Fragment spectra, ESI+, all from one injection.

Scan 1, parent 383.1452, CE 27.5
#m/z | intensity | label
69.0343 | 2 | 
85.0291 | 4 | 
119.0193 | 5 | 
121.0288 | 2 | 
130.0654 | 46 | C9H8N+
132.0445 | 4 | C8H6NO+
147.0442 | 2 | 
157.0762 | 79 | C10H9N2+
158.0603 | 11 | C10H8NO+
161.0296 | 2 | 
163.0394 | 2 | 
175.0868 | 12 | C10H11N2O+
185.0711 | 4 | C11H9N2O+
197.0296 | 2 | 
203.0816 | 100 | C11H11N2O2+
204.0848 | 2 | 
221.0310 | 3 | 
221.0922 | 9 | C11H13N2O3+
245.0510 | 2 | 
302.0811 | 2 | 
323.0609 | 2 | 
Which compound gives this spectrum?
C17H23N2O8+; most likely C17H22N2O8 as [M+H]+. No structure assigned.
Possible structures for C17H22N2O8 [M+H]+ (probability): O=C(O)C1CC2(OC3OC(CO)C(O)C(O)C3O)c3ccccc3NC2N1 (in silico) (10%); something else (90%)

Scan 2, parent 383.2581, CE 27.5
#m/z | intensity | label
67.0550 | 31 | C5H7+
79.0549 | 30 | C6H7+
81.0706 | 37 | C6H9+
91.0549 | 48 | C7H7+
93.0705 | 100 | C7H9+
95.0499 | 33 | C6H7O+
95.0861 | 37 | C7H11+
105.0704 | 75 | C8H9+
107.0861 | 42 | C8H11+
119.0859 | 51 | C9H11+
121.1015 | 43 | C9H13+
123.0810 | 30 | C8H11O+
131.0856 | 30 | C10H11+
133.1015 | 25 | C10H13+
135.0808 | 28 | C9H11O+
145.1010 | 32 | C11H13+
149.0965 | 30 | C10H13O+
151.0757 | 36 | C9H11O2+
157.1016 | 33 | C12H13+
165.0913 | 47 | C10H13O2+
221.1538 | 73 | C14H21O2+
383.2579 | 64 | C25H35O3+ precursor
Identity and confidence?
C25H35O3+; most likely C25H34O3 as [M+H]+. No structure assigned.
Possible structures for C25H34O3 [M+H]+ (probability): 5,6-epoxy-3-hydroxy-5,6-dihydro-12'-apo-beta-caroten-12'-al, CC(C=O)=CC=CC=C(C)C=CC=C(C)C=CC12OC1(C)CC(O)CC2(C)C (25%); CC(C=O)=CC=CC=C(C)C=CC=C(C)C=C=C1C(C)(C)CC(O)CC1(C)O (4%); CC(C=CC=C(C)C=CC1=C(C)C(=O)C(O)CC1(C)C)=CC=CC=C(C)CO (in silico) (3%); something else (68%)

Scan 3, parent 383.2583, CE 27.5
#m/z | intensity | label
67.0551 | 30 | C5H7+
79.0550 | 34 | C6H7+
81.0706 | 36 | C6H9+
91.0548 | 51 | C7H7+
93.0705 | 100 | C7H9+
95.0862 | 40 | C7H11+
105.0704 | 86 | C8H9+
107.0859 | 37 | C8H11+
119.0859 | 49 | C9H11+
121.1014 | 52 | C9H13+
123.0806 | 31 | C8H11O+
131.0857 | 29 | C10H11+
133.1014 | 31 | C10H13+
145.1013 | 34 | C11H13+
147.0805 | 31 | C10H11O+
149.0962 | 33 | C10H13O+
151.0756 | 38 | C9H11O2+
157.1015 | 45 | C12H13+
165.0913 | 49 | C10H13O2+
203.1431 | 31 | C14H19O+
221.1537 | 83 | C14H21O2+
383.2585 | 76 | C25H35O3+ precursor
Annotation?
C25H35O3+; most likely C25H34O3 as [M+H]+. No structure assigned.
Possible structures for C25H34O3 [M+H]+ (probability): 5,6-epoxy-3-hydroxy-5,6-dihydro-12'-apo-beta-caroten-12'-al, CC(C=O)=CC=CC=C(C)C=CC=C(C)C=CC12OC1(C)CC(O)CC2(C)C (25%); CC(C=O)=CC=CC=C(C)C=CC=C(C)C=C=C1C(C)(C)CC(O)CC1(C)O (4%); CC(C=CC=C(C)C=CC1=C(C)C(=O)C(O)CC1(C)C)=CC=CC=C(C)CO (in silico) (3%); something else (68%)

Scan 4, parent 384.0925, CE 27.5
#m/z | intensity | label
69.0343 | 2 | 
85.0291 | 4 | C4H5O2+
120.0444 | 3 | 
148.0394 | 22 | C8H6NO2+
194.0450 | 60 | C9H8NO4+
222.0398 | 100 | C10H8NO5+
238.0533 | 9 | 
384.0914 | 3 | C16H18NO10+ precursor
What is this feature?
The ion is C16H18NO10+.

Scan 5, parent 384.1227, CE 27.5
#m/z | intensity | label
164.0532 | 5 | C9H10NS+
177.0788 | 2 | 
208.0970 | 5 | C11H14NO3+
210.0585 | 7 | C10H12NO2S+
238.0535 | 100 | C11H12NO3S+
239.0571 | 2 | 
240.0691 | 11 | C11H14NO3S+
263.0853 | 3 | 
281.0959 | 4 | 
366.1118 | 10 | 
367.0959 | 7 | 
384.1232 | 5 | C16H22N3O6S+ precursor
Identity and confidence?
C16H22N3O6S+; most likely C16H21N3O6S as [M+H]+. No structure assigned.

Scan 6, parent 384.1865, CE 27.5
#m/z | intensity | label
61.0293 | 8 | C2H5O2+
69.0343 | 38 | C4H5O+
73.0293 | 6 | C3H5O2+
81.0343 | 28 | C5H5O+
81.0706 | 7 | C6H9+
85.0291 | 92 | C4H5O2+
87.0083 | 48 | C3H3O3+
97.0290 | 42 | C5H5O2+
99.0446 | 14 | C5H7O2+
105.0188 | 100 | C3H5O4+
109.0288 | 31 | C6H5O2+
127.0393 | 94 | C6H7O3+
141.1274 | 15 | C9H17O+
145.0498 | 32 | C6H9O4+
153.0547 | 11 | C8H9O3+
159.0294 | 6 | C6H7O5+
187.1328 | 8 | C10H19O3+
231.0502 | 40 | 
238.0531 | 11 | 
249.0611 | 22 | 
275.0758 | 30 | 
293.0864 | 16 | 
What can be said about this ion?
C15H30NO10+; most likely C15H26O10 as [M+NH4]+. No structure assigned.
Possible structures for C15H26O10 [M+NH4]+ (probability): CCCCOCCOC1OC(COC(=O)CC(=O)O)C(O)C(O)C1O (in silico) (19%); something else (81%)

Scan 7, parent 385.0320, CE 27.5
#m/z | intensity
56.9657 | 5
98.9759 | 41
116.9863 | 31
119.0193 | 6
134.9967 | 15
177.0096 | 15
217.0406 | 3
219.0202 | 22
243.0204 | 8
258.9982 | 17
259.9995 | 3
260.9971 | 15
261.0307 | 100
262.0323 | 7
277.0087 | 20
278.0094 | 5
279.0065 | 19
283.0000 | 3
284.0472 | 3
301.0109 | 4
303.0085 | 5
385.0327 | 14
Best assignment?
Unknown.

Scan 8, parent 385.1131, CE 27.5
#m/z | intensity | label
53.0394 | 2 | 
61.0293 | 2 | 
69.0342 | 6 | C4H5O+
81.0342 | 6 | C5H5O+
85.0291 | 18 | C4H5O2+
87.0083 | 6 | C3H3O3+
97.0288 | 7 | C5H5O2+
99.0446 | 4 | C5H7O2+
105.0187 | 4 | C3H5O4+
107.0496 | 2 | 
109.0287 | 6 | C6H5O2+
120.0809 | 2 | 
127.0392 | 10 | C6H7O3+
135.0438 | 2 | 
137.0598 | 100 | C8H9O2+
145.0498 | 6 | C6H9O4+
159.0290 | 4 | 
163.0391 | 15 | C9H7O3+
223.0972 | 8 | C12H15O4+
What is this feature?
C17H21O10+; most likely C17H20O10 as [M+H]+. No structure assigned.

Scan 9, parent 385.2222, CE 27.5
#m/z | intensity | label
55.0552 | 12 | C4H7+
67.0550 | 4 | C5H7+
68.9980 | 7 | C3HO2+
69.0708 | 9 | C5H9+
81.0708 | 8 | C6H9+
83.0863 | 8 | C6H11+
93.0706 | 6 | C7H9+
95.0862 | 7 | C7H11+
97.0654 | 4 | C6H9O+
97.1018 | 5 | C7H13+
107.0859 | 6 | C8H11+
111.0082 | 15 | C5H3O3+
111.0445 | 5 | C6H7O2+
121.1013 | 6 | C9H13+
127.0391 | 7 | C6H7O3+
135.1172 | 4 | C10H15+
139.0393 | 14 | C7H7O3+
209.1174 | 4 | C12H17O3+
223.1704 | 6 | C14H23O2+
265.1799 | 30 | C16H25O3+
293.1748 | 100 | C17H25O4+
367.2114 | 17 | 
Annotation?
The ion is C20H33O7+.

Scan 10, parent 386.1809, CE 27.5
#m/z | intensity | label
61.0291 | 2 | 
69.0343 | 5 | C4H5O+
81.0341 | 2 | 
85.0291 | 13 | C4H5O2+
91.0548 | 3 | 
97.0289 | 4 | C5H5O2+
103.0548 | 5 | C8H7+
105.0704 | 15 | C8H9+
118.0655 | 5 | C8H8N+
120.0811 | 13 | C8H10N+
127.0391 | 2 | 
128.0621 | 2 | 
143.0857 | 2 | 
160.1123 | 61 | C11H14N+
178.1228 | 52 | C11H16NO+
206.1176 | 9 | C12H16NO2+
224.1282 | 100 | C12H18NO3+
386.1811 | 2 | C18H28NO8+ precursor
What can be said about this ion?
C18H28NO8+; most likely C18H27NO8 as [M+H]+. No structure assigned.
Possible structures for C18H27NO8 [M+H]+ (probability): CC(CNC(Cc1ccccc1)C(=O)O)OC1OC(CO)C(O)C(O)C1O (in silico) (21%); something else (79%)

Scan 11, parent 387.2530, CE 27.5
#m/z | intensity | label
55.0551 | 18 | C4H7+
67.0551 | 28 | C5H7+
79.0550 | 27 | C6H7+
81.0342 | 17 | C5H5O+
81.0706 | 32 | C6H9+
91.0549 | 34 | C7H7+
93.0705 | 29 | C7H9+
95.0861 | 20 | C7H11+
105.0703 | 30 | C8H9+
107.0860 | 17 | C8H11+
117.0703 | 25 | C9H9+
119.0859 | 24 | C9H11+
129.0701 | 19 | C10H9+
131.0857 | 26 | C10H11+
133.1014 | 15 | C10H13+
143.0857 | 21 | C11H11+
145.1013 | 23 | C11H13+
157.1015 | 15 | C12H13+
159.1170 | 17 | C12H15+
351.2322 | 17 | C24H31O2+
369.2426 | 73 | C24H33O3+
387.2531 | 100 | C24H35O4+ precursor
Which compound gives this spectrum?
The ion is C24H35O4+.

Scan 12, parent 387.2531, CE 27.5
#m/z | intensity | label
55.0551 | 18 | C4H7+
67.0551 | 30 | C5H7+
79.0550 | 23 | C6H7+
81.0342 | 20 | C5H5O+
81.0706 | 28 | C6H9+
91.0548 | 35 | C7H7+
93.0704 | 26 | C7H9+
95.0862 | 20 | C7H11+
105.0703 | 28 | C8H9+
107.0860 | 15 | C8H11+
117.0702 | 21 | C9H9+
119.0859 | 25 | C9H11+
129.0702 | 24 | C10H9+
131.0858 | 27 | C10H11+
133.1014 | 14 | C10H13+
143.0856 | 19 | C11H11+
145.1014 | 21 | C11H13+
157.1012 | 14 | C12H13+
159.1171 | 17 | C12H15+
351.2317 | 19 | 
369.2426 | 73 | C24H33O3+
387.2529 | 100 | C24H35O4+ precursor
What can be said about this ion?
The ion is C24H35O4+.

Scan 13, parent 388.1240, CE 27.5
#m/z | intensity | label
67.0551 | 69 | C5H7+
69.0343 | 30 | C4H5O+
81.0342 | 31 | C5H5O+
85.0291 | 71 | C4H5O2+
87.0083 | 22 | C3H3O3+
95.0497 | 100 | C6H7O+
97.0288 | 23 | C5H5O2+
99.0446 | 9 | C5H7O2+
105.0187 | 11 | C3H5O4+
107.0494 | 9 | C7H7O+
109.0288 | 34 | C6H5O2+
112.0758 | 19 | C6H10NO+
124.0760 | 19 | C7H10NO+
127.0393 | 55 | C6H7O3+
140.0707 | 45 | C7H10NO2+
145.0496 | 8 | C6H9O4+
152.0712 | 9 | C8H10NO2+
170.0814 | 14 | C8H12NO3+
182.0814 | 94 | C9H12NO3+
189.0395 | 14 | C7H9O6+
206.0813 | 29 | C11H12NO3+
248.0921 | 49 | C13H14NO4+
Annotation?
The ion is C16H22NO10+.

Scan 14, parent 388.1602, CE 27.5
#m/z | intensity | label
53.0394 | 5 | C4H5+
55.0188 | 8 | C3H3O+
57.0344 | 8 | C3H5O+
61.0292 | 6 | C2H5O2+
69.0344 | 38 | C4H5O+
71.0499 | 5 | C4H7O+
73.0293 | 7 | C3H5O2+
81.0343 | 22 | C5H5O+
85.0291 | 100 | C4H5O2+
87.0084 | 39 | C3H3O3+
97.0291 | 31 | C5H5O2+
99.0446 | 12 | C5H7O2+
105.0188 | 71 | C3H5O4+
105.0704 | 21 | C8H9+
109.0289 | 27 | C6H5O2+
117.0184 | 5 | C4H5O4+
127.0393 | 74 | C6H7O3+
145.0497 | 39 | C6H9O4+
159.0291 | 15 | C6H7O5+
189.0394 | 5 | C7H9O6+
231.0505 | 23 | C9H11O7+
249.0600 | 7 | 
What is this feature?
C17H26NO9+; most likely C17H22O9 as [M+NH4]+. No structure assigned.
Possible structures for C17H22O9 [M+NH4]+ (probability): O=C(O)CC(=O)OCC1OC(OCCc2ccccc2)C(O)C(O)C1O (in silico) (15%); something else (85%)

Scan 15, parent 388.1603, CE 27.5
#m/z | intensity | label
69.0343 | 4 | 
79.0550 | 4 | C6H7+
81.0343 | 2 | 
85.0291 | 9 | C4H5O2+
87.0084 | 4 | C3H3O3+
97.0290 | 5 | C5H5O2+
103.0548 | 3 | 
105.0188 | 9 | C3H5O4+
105.0704 | 100 | C8H9+
127.0393 | 7 | C6H7O3+
145.0497 | 7 | C6H9O4+
147.0441 | 2 | 
173.1326 | 5 | C13H17+
191.1431 | 2 | 
231.0505 | 4 | 
249.0609 | 2 | 
Best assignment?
C17H26NO9+; most likely C17H22O9 as [M+NH4]+. No structure assigned.
Possible structures for C17H22O9 [M+NH4]+ (probability): CC(OC1OC(COC(=O)CC(=O)O)C(O)C(O)C1O)c1ccccc1 (in silico) (19%); O=C(O)CC(=O)OCC1OC(OCCc2ccccc2)C(O)C(O)C1O (in silico) (3%); something else (78%)

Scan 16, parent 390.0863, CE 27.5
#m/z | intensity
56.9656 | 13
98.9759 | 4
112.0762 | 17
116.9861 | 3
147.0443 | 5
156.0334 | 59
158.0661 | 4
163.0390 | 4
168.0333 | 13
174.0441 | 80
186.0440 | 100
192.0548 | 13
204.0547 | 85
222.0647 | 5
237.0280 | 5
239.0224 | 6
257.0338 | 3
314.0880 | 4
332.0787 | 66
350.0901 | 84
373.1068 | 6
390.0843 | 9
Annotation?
Unassigned.

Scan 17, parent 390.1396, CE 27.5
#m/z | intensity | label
57.0343 | 11 | C3H5O+
60.0453 | 15 | C2H6NO+
69.0344 | 44 | C4H5O+
69.0707 | 79 | C5H9+
71.0865 | 13 | C5H11+
81.0343 | 48 | C5H5O+
83.0862 | 12 | C6H11+
85.0291 | 100 | C4H5O2+
87.0083 | 24 | C3H3O3+
97.0290 | 26 | C5H5O2+
97.0655 | 22 | C6H9O+
99.0444 | 14 | C5H7O2+
105.0188 | 15 | C3H5O4+
109.0289 | 54 | C6H5O2+
124.0758 | 13 | C7H10NO+
127.0393 | 71 | C6H7O3+
142.0865 | 49 | C7H12NO2+
172.0972 | 15 | C8H14NO3+
184.0970 | 87 | C9H14NO3+
189.0392 | 18 | C7H9O6+
208.0966 | 27 | C11H14NO3+
250.1076 | 57 | C13H16NO4+
What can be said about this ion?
C16H24NO10+; most likely C16H23NO10 as [M+H]+. No structure assigned.

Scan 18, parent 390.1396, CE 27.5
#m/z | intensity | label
61.0291 | 4 | C2H5O2+
69.0344 | 7 | C4H5O+
81.0340 | 4 | C5H5O+
85.0291 | 23 | C4H5O2+
91.0548 | 5 | C7H7+
97.0289 | 9 | C5H5O2+
107.0496 | 12 | C7H7O+
109.0288 | 2 | 
119.0494 | 7 | C8H7O+
124.0758 | 4 | 
127.0394 | 7 | C6H7O3+
137.0599 | 2 | 
143.0343 | 3 | 
145.0500 | 8 | C6H9O4+
147.0443 | 12 | C9H7O2+
193.0497 | 100 | C10H9O4+
211.0601 | 3 | 
228.0873 | 3 | 
229.0706 | 4 | C10H13O6+
Annotation?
C16H24NO10+; most likely C16H20O10 as [M+NH4]+. No structure assigned.

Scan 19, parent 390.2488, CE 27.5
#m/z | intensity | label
55.0550 | 6 | C4H7+
69.0707 | 5 | C5H9+
71.0499 | 4 | 
79.0549 | 7 | C6H7+
81.0706 | 7 | C6H9+
85.0291 | 6 | C4H5O2+
91.0549 | 5 | C7H7+
93.0704 | 10 | C7H9+
95.0861 | 9 | C7H11+
100.1124 | 6 | 
105.0703 | 9 | C8H9+
107.0861 | 22 | C8H11+
119.0858 | 32 | C9H11+
131.0853 | 4 | 
133.1013 | 59 | C10H13+
135.1170 | 56 | C10H15+
147.1167 | 6 | C11H15+
175.1483 | 100 | C13H19+
182.1543 | 5 | C11H20NO+
193.1590 | 52 | C13H21O+
211.1694 | 37 | C13H23O2+
228.1019 | 15 | 
What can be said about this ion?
The ion is C19H36NO7+.

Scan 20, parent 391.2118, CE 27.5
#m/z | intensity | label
55.0551 | 6 | C4H7+
67.0550 | 4 | C5H7+
68.9979 | 5 | C3HO2+
69.0707 | 11 | C5H9+
81.0706 | 7 | C6H9+
83.0862 | 6 | C6H11+
93.0704 | 6 | C7H9+
95.0861 | 8 | C7H11+
97.1017 | 5 | C7H13+
107.0860 | 4 | C8H11+
111.0081 | 15 | C5H3O3+
121.1015 | 5 | C9H13+
127.0392 | 9 | C6H7O3+
139.0391 | 31 | C7H7O3+
209.1173 | 5 | C12H17O3+
223.1331 | 5 | C13H19O3+
237.1849 | 5 | C15H25O2+
279.1956 | 25 | C17H27O3+
307.1904 | 45 | C18H27O4+
323.2216 | 5 | 
349.2010 | 9 | C20H29O5+
391.2115 | 100 | C22H31O6+ precursor
Which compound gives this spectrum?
C22H31O6+; most likely C22H30O6 as [M+H]+. No structure assigned.
Possible structures for C22H30O6 [M+H]+ (probability): O=c1cc(O)cc(CCCCCCCCCCCCc2cc(O)cc(=O)o2)o1 (in silico) (21%); something else (79%)

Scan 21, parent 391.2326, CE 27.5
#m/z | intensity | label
69.8943 | 26 | 
69.8982 | 19 | 
81.0706 | 16 | C6H9+
85.0290 | 22 | C4H5O2+
93.0704 | 19 | C7H9+
95.0859 | 31 | C7H11+
97.0290 | 11 | C5H5O2+
107.0858 | 32 | C8H11+
109.1023 | 16 | C8H13+
119.0495 | 11 | C8H7O+
119.0859 | 20 | C9H11+
133.1011 | 52 | C10H13+
135.1169 | 43 | C10H15+
144.0370 | 11 | 
147.0454 | 11 | C9H7O2+
149.0234 | 100 | C8H5O3+
175.1484 | 46 | C13H19+
193.1586 | 51 | C13H21O+
211.1690 | 19 | C13H23O2+
348.9171 | 10 | 
What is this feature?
C19H35O8+; most likely C19H34O8 as [M+H]+. No structure assigned.

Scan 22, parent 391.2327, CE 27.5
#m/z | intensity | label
55.0550 | 9 | C4H7+
67.0550 | 13 | C5H7+
69.0342 | 8 | C4H5O+
85.0289 | 12 | C4H5O2+
91.0546 | 8 | C7H7+
93.0704 | 24 | C7H9+
95.0860 | 21 | C7H11+
105.0706 | 12 | C8H9+
107.0863 | 30 | C8H11+
109.1015 | 44 | C8H13+
119.0861 | 31 | C9H11+
121.1014 | 12 | C9H13+
123.1173 | 9 | C9H15+
133.1014 | 100 | C10H13+
135.1171 | 66 | C10H15+
137.0960 | 11 | C9H13O+
149.0234 | 19 | C8H5O3+
165.1644 | 8 | C12H21+
175.1482 | 58 | C13H19+
193.1589 | 81 | C13H21O+
211.1691 | 17 | C13H23O2+
229.1802 | 64 | C13H25O3+
Annotation?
C19H35O8+; most likely C19H34O8 as [M+H]+. No structure assigned.

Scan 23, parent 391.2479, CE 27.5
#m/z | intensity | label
55.0549 | 2 | 
69.0705 | 3 | 
81.0705 | 3 | 
91.0549 | 14 | C7H7+
98.9846 | 2 | 
119.0495 | 27 | C8H7O+
147.0441 | 100 | C9H7O2+
149.0234 | 11 | C8H5O3+
155.0104 | 3 | 
Which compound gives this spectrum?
C23H35O5+; most likely C23H34O5 as [M+H]+. No structure assigned.
Possible structures for C23H34O5 [M+H]+ (probability): O=C(O)CCCCCCCCCCCCCOC(=O)C=Cc1ccc(O)cc1 (in silico) (13%); something else (87%)

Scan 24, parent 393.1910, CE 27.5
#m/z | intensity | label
55.0551 | 10 | C4H7+
67.0550 | 16 | C5H7+
68.9979 | 10 | C3HO2+
69.0706 | 10 | C5H9+
79.0549 | 9 | C6H7+
81.0706 | 30 | C6H9+
91.0550 | 9 | C7H7+
93.0705 | 9 | C7H9+
95.0861 | 24 | C7H11+
97.0653 | 11 | C6H9O+
107.0860 | 10 | C8H11+
109.1016 | 8 | C8H13+
111.0081 | 20 | C5H3O3+
111.0447 | 8 | C6H7O2+
119.0860 | 9 | C9H11+
139.0391 | 75 | C7H7O3+
147.1170 | 9 | C11H15+
263.1641 | 18 | C16H23O3+
291.1592 | 22 | C17H23O4+
333.1694 | 21 | 
375.1805 | 100 | C21H27O6+
393.1918 | 23 | C21H29O7+ precursor
Best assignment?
C21H29O7+; most likely C21H28O7 as [M+H]+. No structure assigned.

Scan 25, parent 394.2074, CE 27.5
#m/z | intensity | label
55.0186 | 9 | C3H3O+
55.0550 | 12 | C4H7+
57.0344 | 9 | C3H5O+
69.0344 | 38 | C4H5O+
69.0708 | 71 | C5H9+
81.0342 | 34 | C5H5O+
85.0291 | 100 | C4H5O2+
87.0084 | 44 | C3H3O3+
97.0291 | 30 | C5H5O2+
99.0446 | 9 | C5H7O2+
105.0187 | 38 | C3H5O4+
109.0290 | 24 | C6H5O2+
111.0809 | 24 | C7H11O+
111.1174 | 22 | C8H15+
127.0393 | 51 | C6H7O3+
129.1274 | 13 | C8H17O+
139.0755 | 10 | C8H11O2+
145.0497 | 22 | C6H9O4+
159.0291 | 13 | C6H7O5+
219.1380 | 14 | C14H19O2+
237.1488 | 11 | C14H21O3+
323.1494 | 18 | C17H23O6+
Best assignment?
C17H32NO9+; most likely C17H28O9 as [M+NH4]+. No structure assigned.
Possible structures for C17H28O9 [M+NH4]+ (probability): C=CCCCCCCOC1OC(COC(=O)CC(=O)O)C(O)C(O)C1O (in silico) (14%); something else (86%)

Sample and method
Study organism: Nephrolepis auriculata
MS platform: Q Exactive
Dataset: Reference metabolome of Nephrolepis auriculata, several tissues, redundant spectra removed
